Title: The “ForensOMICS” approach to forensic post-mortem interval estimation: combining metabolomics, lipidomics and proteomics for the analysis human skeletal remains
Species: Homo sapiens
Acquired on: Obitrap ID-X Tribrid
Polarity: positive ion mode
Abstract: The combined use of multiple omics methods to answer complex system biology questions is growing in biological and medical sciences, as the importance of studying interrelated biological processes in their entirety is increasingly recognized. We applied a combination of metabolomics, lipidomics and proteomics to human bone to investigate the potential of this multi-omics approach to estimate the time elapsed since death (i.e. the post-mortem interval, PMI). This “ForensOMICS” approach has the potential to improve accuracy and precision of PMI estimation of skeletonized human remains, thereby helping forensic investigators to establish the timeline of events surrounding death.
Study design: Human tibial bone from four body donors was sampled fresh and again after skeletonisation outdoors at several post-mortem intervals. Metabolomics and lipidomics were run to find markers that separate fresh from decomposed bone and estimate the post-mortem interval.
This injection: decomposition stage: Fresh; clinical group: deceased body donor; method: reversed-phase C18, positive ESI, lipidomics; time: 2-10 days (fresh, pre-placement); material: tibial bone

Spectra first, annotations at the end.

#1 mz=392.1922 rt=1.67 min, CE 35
70.065  6 (C4H8N+)
72.081  2 (C4H10N+)
86.060  2 (C4H8NO+)
120.081  2 (C8H10N+)
128.071  2 (C6H10NO2+)
293.123  3 (C12H21O8+)
293.159  3 (C13H25O7+)
347.171  2 (C16H27O8+)
374.182  3 (C17H28NO8+)
392.192  100 (C17H30NO9+ (precursor))
#2 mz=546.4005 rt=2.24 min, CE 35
89.060  81
121.065  40 (C8H9O+)
133.086  74
165.091  34 (C10H13O2+)
177.112  28
247.206  41 (C17H27O+)
291.232  60 (C19H31O2+)
335.259  30
403.234  64 (C20H35O8+)
529.374  100 (C29H53O8+)
#3 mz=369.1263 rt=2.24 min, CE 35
91.054  4 (C7H7+)
95.049  6 (C6H7O+)
152.062  6
153.070  8 (C12H9+)
233.036  15 (C12H10O3P+)
251.047  9 (C12H12O4P+)
327.079  100 (C18H16O4P+)
369.126  23 (C21H22O4P+ (precursor))
#4 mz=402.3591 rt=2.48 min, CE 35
283.264  100 (C18H35O2+)
402.359  34 (C23H48NO4+ (precursor))
#5 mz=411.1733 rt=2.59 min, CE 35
153.070  4 (C12H9+)
233.036  11 (C12H10O3P+)
251.047  6 (C12H12O4P+)
327.079  100 (C18H16O4P+)
343.223  7
369.126  58 (C21H22O4P+)
411.173  22 (C24H28O4P+ (precursor))
#6 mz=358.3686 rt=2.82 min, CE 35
70.065  4 (C4H8N+)
71.085  1 (C5H11+)
88.076  7 (C4H10NO+)
102.091  2 (C5H12NO+)
106.086  5 (C4H12NO2+)
314.343  1 (C20H44NO+)
333.922  1
340.358  7 (C22H46NO+)
358.369  100 (C22H48NO2+ (precursor))
#7 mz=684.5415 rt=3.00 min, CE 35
89.060  99
95.085  46 (C7H11+)
109.101  48 (C8H13+)
133.086  60
229.144  56 (C12H21O4+)
337.274  100 (C21H37O3+)
491.374  99
531.405  70
631.494  54 (C39H67O6+)
684.544  72 (C39H74NO8+ (precursor))
#8 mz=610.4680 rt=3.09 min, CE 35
87.044  29 (C4H7O2+)
89.060  86
133.086  51
227.128  32 (C12H19O4+)
283.228  31
293.211  90 (C18H29O3+)
339.290  81 (C21H39O3+)
367.246  28 (C21H35O5+)
547.400  100 (C33H55O6+)
575.431  51 (C35H59O6+)
#9 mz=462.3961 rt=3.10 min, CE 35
85.101  25 (C6H13+)
89.060  24
91.087  18
135.117  17
147.117  22 (C11H15+)
367.337  31 (C27H43+)
374.836  19
444.385  100 (C29H50NO2+)
#10 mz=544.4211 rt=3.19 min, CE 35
81.070  7 (C6H9+)
83.085  10 (C6H11+)
97.101  25 (C7H13+)
107.086  7 (C8H11+)
125.096  29 (C8H13O+)
189.112  35 (C9H17O4+)
227.128  92 (C12H19O4+)
245.139  57 (C12H21O5+)
339.290  53 (C21H39O3+)
509.384  100 (C30H53O6+)
#11 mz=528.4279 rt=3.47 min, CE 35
81.070  8 (C6H9+)
83.086  8 (C6H11+)
89.060  23
95.086  9 (C7H11+)
109.101  38 (C8H13+)
133.086  14
173.117  16 (C9H17O3+)
229.144  65 (C12H21O4+)
339.290  79 (C21H39O3+)
493.390  100 (C30H53O5+)
#12 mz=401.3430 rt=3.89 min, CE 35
81.070  7 (C6H9+)
95.085  11 (C7H11+)
109.101  4 (C8H13+)
135.117  4
145.101  3 (C11H13+)
159.117  5 (C12H15+)
175.112  5 (C12H15O+)
365.321  7 (C27H41+)
383.332  10 (C27H43O+)
401.342  100 (C27H45O2+ (precursor))

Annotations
1 (392.1922): Level 4: C17H30NO9+.
2 (546.4005): Ion formula C29H56NO8+; adduct and structure open.
3 (369.1263): Ion formula C21H22O4P+; adduct and structure open. Likely class: Organic phosphoric acids and derivatives.
4 (402.3591): Ion formula C23H48NO4+; adduct and structure open.
Structure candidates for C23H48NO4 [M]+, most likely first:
2-hexadecanoyloxyethyl-bis(2-hydroxyethyl)-methylazanium, CCCCCCCCCCCCCCCC(=O)OCC[N+](C)(CCO)CCO (37%)
something else (63%)
5 (411.1733): [M+H]+, C24H27O4P, c1cccc(OP(=O)(Oc2ccccc2C(C)C)Oc2ccccc2C(C)C)c1, Bis(2-isopropylphenyl) phenyl phosphate [level 2]
6 (358.3686): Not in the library, but it fragments like Lauryldiethanolamine (CCCCCCCCCCCCN(CCO)CCO) offset by +84.0939 = +C6H12. Ion C22H48NO2+, neutral C22H47NO2. The formula is firmer than the structure.
7 (684.5415): Ion formula probably C39H74NO8+.
8 (610.4680): The ion is best explained as C35H64NO7+.
9 (462.3961): Ion formula probably C29H52NO3+.
10 (544.4211): Ion formula C30H58NO7+; adduct and structure open.
11 (528.4279): C30H58NO6+; most likely C30H54O6 as [M+NH4]+. No structure assigned. Likely class: Glycerolipids.
12 (401.3430): Ion formula C27H45O2+; adduct and structure open. Likely class: Steroids and steroid derivatives.
